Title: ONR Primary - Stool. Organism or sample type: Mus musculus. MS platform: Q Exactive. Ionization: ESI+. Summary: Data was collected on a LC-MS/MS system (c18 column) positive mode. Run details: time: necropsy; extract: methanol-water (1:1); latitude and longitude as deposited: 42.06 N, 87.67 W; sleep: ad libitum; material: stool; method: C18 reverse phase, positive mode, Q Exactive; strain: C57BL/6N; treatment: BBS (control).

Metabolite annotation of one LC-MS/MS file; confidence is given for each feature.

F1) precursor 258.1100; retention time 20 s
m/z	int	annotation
60.0812	39
70.0654	197	C4H8N+
72.0810	58	C4H10N+
83.0605	62
84.0445	121	C4H6NO+
84.0809	264	C5H10N+
86.0965	83	C5H12N+
104.1070	999	C5H14NO+
110.0713	75
124.9998	103	C2H6O4P+
129.1023	79
130.0499	43	C5H8NO3+
130.0861	55	C6H12NO2+
141.1022	39
168.0654	43	C8H10NO3+ (loss of H11O3P)
184.0730	88	C5H15NO4P+ (loss of C3H6O2)
187.1080	51
212.1061	49
Annotation: The ion is C8H21NO6P+. Confidence 1.00.

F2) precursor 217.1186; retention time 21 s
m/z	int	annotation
56.0500	42	C3H6N+
70.0654	225	C4H8N+
72.0810	35
74.0603	383	C3H8NO+
84.0445	36
84.0809	93	C5H10N+
100.0757	41	C5H10NO+
101.0597	33
112.0757	29
116.0706	999	C5H10NO2+
117.0740	28
130.0863	28
154.0863	32
158.0812	100	C7H12NO3+ (loss of C2H5NO)
172.0957	38
199.1072	49	C9H15N2O3+ (loss of H2O)
200.1278	68
217.1164	145	C9H17N2O4+ precursor
Annotation: Ion C9H17N2O4+, likely [M+H]+ of C9H16N2O4; structure open. Likely class: Carboxylic acids and derivatives. Confidence 1.00.
Ranked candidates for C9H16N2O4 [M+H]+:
  H-thr-pro-oh, CC(O)C(N)C(=O)N1CCCC1C(=O)O: 47%
  none of these: 53%

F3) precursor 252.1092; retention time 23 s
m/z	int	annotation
73.0286	22	C3H5O2+
74.0596	24
84.0809	29
99.0440	47	C5H7O2+
101.0598	29
110.0714	22
117.0546	120	C5H9O3+ (piece *C1CC(O)C(CO)O1)
121.0649	23
136.0618	999	C5H6N5+ protonated adenine
137.0458	119
152.0706	51
Annotation: [M+H]+, C10H13N5O3, Nc1ncnc2c1ncn2C1CC(O)C(CO)O1, Deoxyadenosine [level 2]

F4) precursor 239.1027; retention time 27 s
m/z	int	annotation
58.0656	637	C3H8N+
70.0654	136	C4H8N+
72.0810	306	C4H10N+
84.0810	187	C5H10N+
101.0598	228	C5H9O2+
102.0914	658	C5H12NO+
116.0707	185	C5H10NO2+
123.0552	999	C6H7N2O+
136.0756	507	C8H10NO+
139.0864	180	C7H11N2O+
140.0342	215	C6H6NO3+ (loss of C5H9NO)
150.0549	216	C8H8NO2+ (loss of C3H7NO2)
165.0546	264	C9H9O3+ (loss of C2H6N2O)
176.0705	139	C10H10NO2+ (loss of CH5NO2)
182.0810	282	C9H12NO3+ (loss of C2H3NO)
193.0966	171	C10H13N2O2+ (loss of CH2O2)
194.0810	150	C10H12NO3+ (loss of CH3NO)
224.0900	163
Annotation: Ion C11H15N2O4+, likely [M+H]+ of C11H14N2O4; structure open. Confidence 0.87.

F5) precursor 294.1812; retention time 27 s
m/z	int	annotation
70.0654	70	C4H8N+
72.0811	214	C4H10N+
84.0809	999	C5H10N+
86.0965	64	C5H12N+
87.0442	78	C4H7O2+
102.0913	148	C5H12NO+
120.0808	216	C8H10N+
129.1022	253	C6H13N2O+
130.0499	77	C5H8NO3+
130.0864	88	C6H12NO2+
147.0767	67	C5H11N2O3+
147.1125	95	C6H15N2O2+
206.1176	329	C12H16NO2+ (loss of C3H8N2O)
258.1342	76
276.1451	86
277.1553	65	C15H21N2O3+ (loss of NH3)
277.1919	106
294.1819	168	C15H24N3O3+ precursor
Annotation: Tentative composition C15H24N3O3+. Confidence 0.74.

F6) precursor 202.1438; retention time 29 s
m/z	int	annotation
60.0449	37	C2H6NO+
69.0702	42
70.0655	107	C4H8N+
72.0812	53	C4H10N+
84.0808	61	C5H10N+
86.0965	269	C5H12N+
88.0758	76
100.0758	75	C5H10NO+
128.0708	39
130.0864	59
138.1279	50
144.1021	45
156.1035	39
156.1385	999	C9H18NO+ (loss of CH2O2)
157.1420	40
173.1288	48
184.1335	54	C10H18NO2+ (loss of H2O)
202.1439	225	C10H20NO3+ precursor
Annotation: Level 3: related to the [M+H]+ ion of a known compound, CCC=CC(=O)NC(C(=O)O)C(C)C, with +H2 (+2.0157 Da). Likely C10H19NO3, observed as [M+H]+. The scaffold is a hypothesis.

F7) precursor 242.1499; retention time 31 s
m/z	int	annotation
56.0500	29
70.0655	40	C4H8N+
83.0605	999	C4H7N2+
84.0446	162	C4H6NO+
84.0809	66	C5H10N+
86.0966	265	C5H12N+
112.0370	36
124.0395	28
129.0657	117	C5H9N2O2+
129.1021	39
132.1019	82	C6H14NO2+
153.0524	35
178.0859	50	C10H12NO2+ (loss of CH8N2O)
196.1446	410	C10H18N3O+ (loss of CH2O2)
197.1288	166	C10H17N2O2+ (loss of CH3NO)
198.1116	27
224.0916	205
242.1503	701	C11H20N3O3+ precursor
Annotation: The ion is C11H20N3O3+. Confidence 0.99.

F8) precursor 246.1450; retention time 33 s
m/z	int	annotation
56.0500	215	C3H6N+
69.0702	283	C5H9+
70.0654	263	C4H8N+
84.0810	228	C5H10N+
86.0966	735	C5H12N+
87.0554	585	C3H7N2O+
100.0757	330	C5H10NO+
104.0529	410
110.0237	264	C5H4NO2+
116.0707	609	C5H10NO2+
132.1020	250	C6H14NO2+
141.1022	700	C7H13N2O+
166.0863	999	C9H12NO2+ (loss of CH8N2O2)
187.1079	636	C8H15N2O3+ (loss of C2H5NO)
200.1262	595
212.0919	881
228.1223	249
229.1183	328	C10H17N2O4+ (loss of NH3)
Annotation: Ion C10H20N3O4+, likely [M+H]+ of C10H19N3O4; structure open. Confidence 0.92.
Ranked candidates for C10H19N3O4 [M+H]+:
  Asparaginyl-Isoleucine, CCC(C)C(NC(=O)C(N)CC(N)=O)C(=O)O: 18%
  Asn-Leu, CC(C)CC(NC(=O)C(N)CC(N)=O)C(=O)O: 4%
  none of these: 78%

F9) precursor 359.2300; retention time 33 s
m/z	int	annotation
70.0655	344	C4H8N+
72.0811	414	C4H10N+
84.0447	144	C4H6NO+
84.0809	545	C5H10N+
86.0965	999	C5H12N+
110.0716	89	C5H8N3+
116.0707	46	C5H10NO2+
129.1023	553	C6H13N2O+
130.0500	342	C5H8NO3+
130.0869	93	C6H12NO2+
147.0765	471	C5H11N2O3+
183.1499	92	C10H19N2O+
185.1650	363	C10H21N2O+
199.1818	102
213.1609	163
225.1231	196	C11H17N2O3+
243.1358	37
359.2332	45	C16H31N4O5+ precursor
Annotation: Ion C16H31N4O5+, likely [M+H]+ of C16H30N4O5; structure open. Likely class: Polypeptides. Confidence 0.96.

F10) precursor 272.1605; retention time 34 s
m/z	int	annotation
70.0655	419	C4H8N+
72.0811	148	C4H10N+
84.0445	56	C4H6NO+
84.0810	293	C5H10N+
86.0966	999	C5H12N+
116.0704	208	C5H10NO2+
128.1071	180	C7H14NO+
130.0495	258	C5H8NO3+
130.0863	161	C6H12NO2+
133.0317	60
143.1181	117	C7H15N2O+
153.0663	142	C7H9N2O2+
171.0771	224	C7H11N2O3+
173.0923	66	C7H13N2O3+ (loss of C5H9NO)
175.1194	187
187.0713	193	C7H11N2O4+ (loss of C5H11N)
215.1395	412	C10H19N2O3+ (loss of C2H3NO)
272.1591	313	C12H22N3O4+ precursor
Annotation: Tentative composition C12H22N3O4+. Confidence 0.74.

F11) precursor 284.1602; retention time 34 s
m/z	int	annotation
70.0655	292	C4H8N+
72.0811	236	C4H10N+
83.0605	122	C4H7N2+
84.0447	71	C4H6NO+
84.0810	474	C5H10N+
86.0966	139	C5H12N+
95.0604	185	C5H7N2+
110.0712	437	C5H8N3+
122.0601	71	C7H8NO+
130.0863	67	C6H12NO2+
134.0967	119	C9H12N+
136.0761	66	C8H10NO+
183.1132	65	C9H15N2O2+
197.1273	68
238.1550	769	C12H20N3O2+ (loss of CH2O2)
266.1395	158
267.1353	196
284.1600	999	C13H22N3O4+ precursor
Annotation: The ion is C13H22N3O4+. Confidence 0.99.

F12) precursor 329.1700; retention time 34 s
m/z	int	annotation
70.0654	631	C4H8N+
72.0811	230	C4H10N+
84.0810	683	C5H10N+
86.0966	175	C5H12N+
110.0715	296
116.0708	233	C5H10NO2+
130.0863	274	C6H12NO2+
134.0964	583	C9H12N+
150.0917	230	C9H12NO+
156.0770	198
168.1023	176	C9H14NO2+
185.0914	80	C8H13N2O3+
186.1126	999	C9H16NO3+
197.1286	227	C10H17N2O2+
215.1393	162	C10H19N2O3+
282.1807	80
293.1494	506	C15H21N2O4+ (loss of 2 H2O)
329.1655	299
Annotation: Ion C15H25N2O6+, likely [M+H]+ of C15H24N2O6; structure open. Confidence 0.93.

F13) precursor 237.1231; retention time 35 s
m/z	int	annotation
58.0656	49	C3H8N+
70.0654	50	C4H8N+
72.0811	340	C4H10N+
84.0811	103	C5H10N+
101.0598	39
107.0492	240	C7H7O+
120.0809	999	C8H10N+
121.0841	40
123.0553	62	C6H7N2O+
136.0754	21
140.0319	64
146.0966	56	C10H12N+ (loss of C2H5NO3)
149.0601	85	C9H9O2+ (loss of C3H8N2O)
174.0914	49	C11H12NO+ (loss of CH5NO2)
192.0653	37
192.1018	56	C11H14NO2+ (loss of CH3NO)
220.1334	529
237.1219	165	C12H17N2O3+ precursor
Annotation: Ion C12H17N2O3+, likely [M+H]+ of C12H16N2O3; structure open. Confidence 0.95.

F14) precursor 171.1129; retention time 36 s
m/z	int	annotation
56.9653	22
69.0703	26
70.0655	87	C4H8N+
72.0447	181	C3H6NO+ (loss of C5H9NO)
72.0810	82	C4H10N+ (loss of C4H5NO2)
83.0858	43	C6H11+ (loss of C2H4N2O2)
84.0809	47	C5H10N+ (loss of C3H5NO2)
86.0965	999	C5H12N+ (loss of C3H3NO2)
89.0710	202	C3H9N2O+ (loss of C5H6O)
96.0807	44	C6H10N+ (loss of C2H5NO2)
100.0758	50	C5H10NO+ (loss of C3H5NO)
107.9505	50
116.0498	98
124.0759	109	C7H10NO+ (loss of CH5NO)
130.9663	125
143.1180	190	C7H15N2O+ (loss of CO)
148.9772	206
171.1141	47	C8H15N2O2+ precursor
Annotation: The ion is C8H15N2O2+. Confidence 1.00.

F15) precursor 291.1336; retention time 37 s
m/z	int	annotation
60.0448	47	C2H6NO+
60.0810	48	C3H10N+
70.0654	246	C4H8N+
72.0811	129	C4H10N+
84.0446	56	C4H6NO+
84.0810	376	C5H10N+
86.0600	63	C4H8NO+
86.0965	321	C5H12N+
99.0432	53	C5H7O2+
102.0549	57	C4H8NO2+
113.0706	55	C5H9N2O+
118.0864	56	C5H12NO2+
120.0811	64	C8H10N+
131.0815	52	C5H11N2O2+
132.0658	73	C5H10NO3+
232.0591	79
291.1339	999	C15H19N2O4+ precursor
Annotation: Tentative composition C15H19N2O4+. Confidence 0.59.

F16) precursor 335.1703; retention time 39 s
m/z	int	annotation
70.0655	695	C4H8N+
72.0809	49	C4H10N+
84.0810	257	C5H10N+
85.0842	44
86.0964	89	C5H12N+
98.0602	54	C5H8NO+
116.0704	319	C5H10NO2+
122.0597	56	C7H8NO+
123.0553	993	C6H7N2O+
124.0754	45	C7H10NO+
192.1017	68	C11H14NO2+
213.1239	999	C10H17N2O3+
220.1087	146	C11H14N3O2+
238.1191	55	C11H16N3O3+ (loss of C5H7NO)
273.0812	43
281.1489	137	C14H21N2O4+ (loss of C2H2N2)
286.1104	39
335.1657	196
Annotation: Ion C16H23N4O4+, likely [M+H]+ of C16H22N4O4; structure open. Confidence 0.95.
Ranked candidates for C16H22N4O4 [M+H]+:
  O=C(O)C1CCCN1C(=O)C1CCCN1C(=O)CCc1cnc[nH]1 (in silico): 22%
  none of these: 78%

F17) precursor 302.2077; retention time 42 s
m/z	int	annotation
56.0500	59	C3H6N+
70.0655	107	C4H8N+
72.0810	357	C4H10N+
84.0809	454	C5H10N+
86.0966	999	C5H12N+
87.0440	56	C4H7O2+
128.1072	226	C7H14NO+
129.1022	80	C6H13N2O+
130.0864	217	C6H12NO2+
132.1028	69	C6H14NO2+
147.1129	87	C6H15N2O2+
185.1648	382	C10H21N2O+
186.1668	49
189.1243	63	C8H17N2O3+
193.8196	56
213.1602	74	C11H21N2O2+ (loss of C3H7NO2)
261.1603	56
302.2097	78	C14H28N3O4+ precursor
Annotation: Ion C14H28N3O4+, likely [M+H]+ of C14H27N3O4; structure open. Confidence 0.97.

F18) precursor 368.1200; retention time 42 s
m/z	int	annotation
70.0654	82	C4H8N+
84.0808	187	C5H10N+
94.8719	50
110.0714	472	C5H8N3+
117.0546	55	C5H9O3+
120.0809	51	C8H10N+
128.0711	55	C6H10NO2+
136.0620	92	C5H6N5+
162.0772	61	C7H8N5+
169.0591	56
205.1322	57
206.0677	76	C8H8N5O2+
223.1559	111
234.0622	81	C9H8N5O3+
251.1512	179
252.0723	999	C9H10N5O4+
268.1264	238
283.7425	52
Annotation: Ion C14H18N5O7+, likely [M+H]+ of C14H17N5O7; structure open. Confidence 0.94.
Ranked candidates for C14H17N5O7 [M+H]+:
  O=C(O)CC(Nc1ncnc2c1ncn2C1CC(O)C(CO)O1)C(=O)O (in silico): 20%
  none of these: 80%

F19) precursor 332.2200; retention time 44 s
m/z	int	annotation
70.0655	37
72.0812	340	C4H10N+
82.9961	26
84.0808	280	C5H10N+
86.0966	999	C5H12N+
90.0549	36
102.0552	31
129.1022	128	C6H13N2O+
132.1016	35
159.0928	26
185.1652	223	C10H21N2O+
186.1236	42	C8H16N3O2+
201.0869	36
213.1598	41	C11H21N2O2+
215.1390	171	C10H19N2O3+
243.1336	64	C11H19N2O4+ (loss of C4H11NO)
281.9323	29
Annotation: Ion C15H30N3O5+, likely [M+H]+ of C15H29N3O5; structure open. Confidence 0.95.
Ranked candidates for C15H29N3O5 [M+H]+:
  Leu-Val-Thr, CC(C)CC(N)C(=O)NC(C(=O)NC(C(=O)O)C(C)O)C(C)C: 8%
  Ile-Val-Thr, CCC(C)C(N)C(=O)NC(C(=O)NC(C(=O)O)C(C)O)C(C)C: 3%
  none of these: 89%

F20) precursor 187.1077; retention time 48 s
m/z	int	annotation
55.0547	58	C4H7+
60.0448	327	C2H6NO+
70.0655	310	C4H8N+
72.0811	999	C4H10N+
83.0855	98	C6H11+
84.0445	206	C4H6NO+
84.0810	300	C5H10N+
86.0966	238	C5H12N+
87.0555	270	C3H7N2O+
88.0217	396
96.0443	58	C5H6NO+ (loss of C3H9NO2)
102.0551	193	C4H8NO2+ (loss of C4H7NO)
114.0916	306	C6H12NO+ (loss of C2H3NO2)
140.1436	198
141.0657	75	C6H9N2O2+ (loss of C2H6O)
146.0602	232
159.1133	566	C7H15N2O2+ (loss of CO)
170.0610	66
Annotation: The ion is C8H15N2O3+. Confidence 0.98.
Ranked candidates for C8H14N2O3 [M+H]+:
  3-(hydroxymethyl)-6-propan-2-ylpiperazine-2,5-dione, CC(C)C1NC(=O)C(CO)NC1=O: 21%
  none of these: 79%

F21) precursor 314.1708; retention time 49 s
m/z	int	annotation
70.0654	852	C4H8N+
72.0812	63	C4H10N+
84.0811	86	C5H10N+
86.0967	70	C5H12N+
95.0605	69	C5H7N2+
97.0761	37	C5H9N2+
110.0714	570	C5H8N3+
136.0751	74	C8H10NO+
153.0665	140	C7H9N2O2+
156.0770	230	C6H10N3O2+
168.0769	584	C7H10N3O2+
170.0926	72	C7H12N3O2+
171.0772	82	C7H11N2O3+
214.0820	330	C8H12N3O4+
215.1390	630	C10H19N2O3+ (loss of C4H5NO2)
268.1653	520	C13H22N3O3+ (loss of CH2O2)
297.1804	237
314.1706	999	C14H24N3O5+ precursor
Annotation: Ion C14H24N3O5+, likely [M+H]+ of C14H23N3O5; structure open. Likely class: Carboxylic acids and derivatives. Confidence 0.86.

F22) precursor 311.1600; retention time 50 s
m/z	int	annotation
61.9626	52
62.9192	38
70.0655	303	C4H8N+
72.0811	72	C4H10N+
84.0809	540	C5H10N+
86.0966	72	C5H12N+
110.0714	77
120.0810	82	C8H10N+
126.0908	69	C7H12NO+
129.1017	55	C6H13N2O+
130.0865	117	C6H12NO2+
140.0707	306	C7H10NO2+
154.0862	49	C8H12NO2+
156.0768	62
213.1239	68	C10H17N2O3+ (loss of C5H6O2)
276.1193	55
293.1501	57	C15H21N2O4+ (loss of H2O)
311.1596	999	C15H23N2O5+ precursor
Annotation: Tentative composition C15H23N2O5+. Confidence 0.50.

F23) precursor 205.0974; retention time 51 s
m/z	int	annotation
84.0810	102
103.0770	27
118.0651	58	C8H8N+ (loss of C3H5NO2)
120.0807	348
126.0553	50
132.0807	116	C9H10N+ (loss of C2H3NO2)
139.0586	31
140.0342	28
144.0809	128	C10H10N+ (loss of CH3NO2)
146.0602	715	C9H8NO+ (loss of C2H5NO)
159.0916	37	C10H11N2+ (loss of CH2O2)
188.0706	999	C11H10NO2+ (loss of NH3)
201.2273	34
205.0991	45	C11H13N2O2+ precursor
Annotation: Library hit: Tryptophan; C11H12N2O2; [M+H]+; NC(Cc1c[nH]c2ccccc12)C(=O)O. The spectrum does not separate it from O=C(O)CNCc1c[nH]c2ccccc12.

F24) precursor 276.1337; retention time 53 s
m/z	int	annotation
56.0437	39
62.0133	52
83.0605	999	C4H7N2+
84.0446	217	C4H6NO+
84.0807	90	C5H10N+
85.8791	51
100.0760	60	C5H10NO+
116.0713	59	C5H10NO2+
118.0858	78	C5H12NO2+
120.0807	241	C8H10N+
130.1230	60
133.0317	67
166.0868	120	C9H12NO2+
230.1288	76	C13H16N3O+ (loss of CH2O2)
231.1136	83	C13H15N2O2+ (loss of CH3NO)
276.1339	734	C14H18N3O3+ precursor
Annotation: The ion is C14H18N3O3+. Confidence 1.00.

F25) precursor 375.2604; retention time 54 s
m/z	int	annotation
70.0656	36
72.0813	36
84.0446	73	C4H6NO+
84.0810	999	C5H10N+
86.0966	185	C5H12N+
101.1071	56	C5H13N2+
129.1022	862	C6H13N2O+
143.1182	49	C7H15N2O+
146.1179	151	C7H16NO2+
151.0870	47	C8H11N2O+
187.1435	43	C9H19N2O2+
201.7855	45
247.1655	72	C11H23N2O4+
274.7672	39
331.9791	37
334.8613	36
375.2612	89	C17H35N4O5+ precursor
Annotation: Ion C17H35N4O5+, likely [M+H]+ of C17H34N4O5; structure open. Confidence 0.97.

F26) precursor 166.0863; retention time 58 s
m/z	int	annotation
84.9597	190
103.0544	41	C8H7+ (loss of CH5NO2)
107.0494	30
120.0807	999	C8H10N+ (loss of CH2O2)
121.0840	55
131.0496	32
142.9668	176
166.0869	68	C9H12NO2+ precursor
Annotation: The ion is C9H12NO2+. Likely class: Carboxylic acids and derivatives. Confidence 1.00.

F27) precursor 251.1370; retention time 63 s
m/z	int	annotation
70.0653	67	C4H8N+
76.0392	43	C2H6NO2+
84.0809	94	C5H10N+
86.0966	96	C5H12N+
110.0717	45
138.0525	495	C5H9NNaO2+
154.0841	329	C6H13NNaO2+ (loss of C5H7NO)
232.9282	70
251.1369	999	C11H20N2NaO3+ precursor
Annotation: Ion C11H20N2NaO3+, likely [M+Na]+ of C11H20N2O3; structure open. Likely class: Carboxylic acids and derivatives. Confidence 0.97.
Ranked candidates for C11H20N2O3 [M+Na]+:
  Leucylproline, CC(C)CC(N)C(=O)N1CCCC1C(=O)O: 19%
  H-Ile-Pro-OH, CCC(C)C(N)C(=O)N1CCCC1C(=O)O: 13%
  Pro-ile, CCC(C)C(NC(=O)C1CCCN1)C(=O)O: 5%
  none of these: 63%

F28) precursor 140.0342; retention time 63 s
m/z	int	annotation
56.0500	27
56.9654	24
67.9353	23
74.0967	325
80.9452	91
94.0287	80	C5H4NO+ (loss of CH2O2)
98.9555	32
114.0890	39
116.9659	406
117.9662	30
122.0236	999	C6H4NO2+ (loss of H2O)
123.0269	46
140.0342	91	C6H6NO3+ precursor
Annotation: Ion C6H6NO3+, likely [M+H]+ of C6H5NO3; structure open. Confidence 0.92.
Ranked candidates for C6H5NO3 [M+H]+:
  2-hydroxy-2H-pyridine-5-carboxylic acid, O=C(O)C1=C=NC(O)C=C1: 6%
  5-formyl-1H-pyrrole-2-carboxylic acid, O=Cc1ccc(C(=O)O)[nH]1: 5%
  none of these: 89%

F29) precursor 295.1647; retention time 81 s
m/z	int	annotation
51.9264	22
58.0654	27
72.0177	26
84.0443	32	C4H6NO+
86.0966	277	C5H12N+
91.0547	38	C7H7+
119.0491	44	C8H7O+
120.0807	240	C8H10N+
136.0757	999	C8H10NO+
147.0438	24
166.0861	121	C9H12NO2+
295.1632	45	C15H23N2O4+ precursor
Annotation: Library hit: H-Tyr-Leu-OH; C15H22N2O4; [M+H]+; OC(=O)C(CC(C)C)NC(=O)C(N)Cc1ccc(O)cc1. Isomers are not excluded.
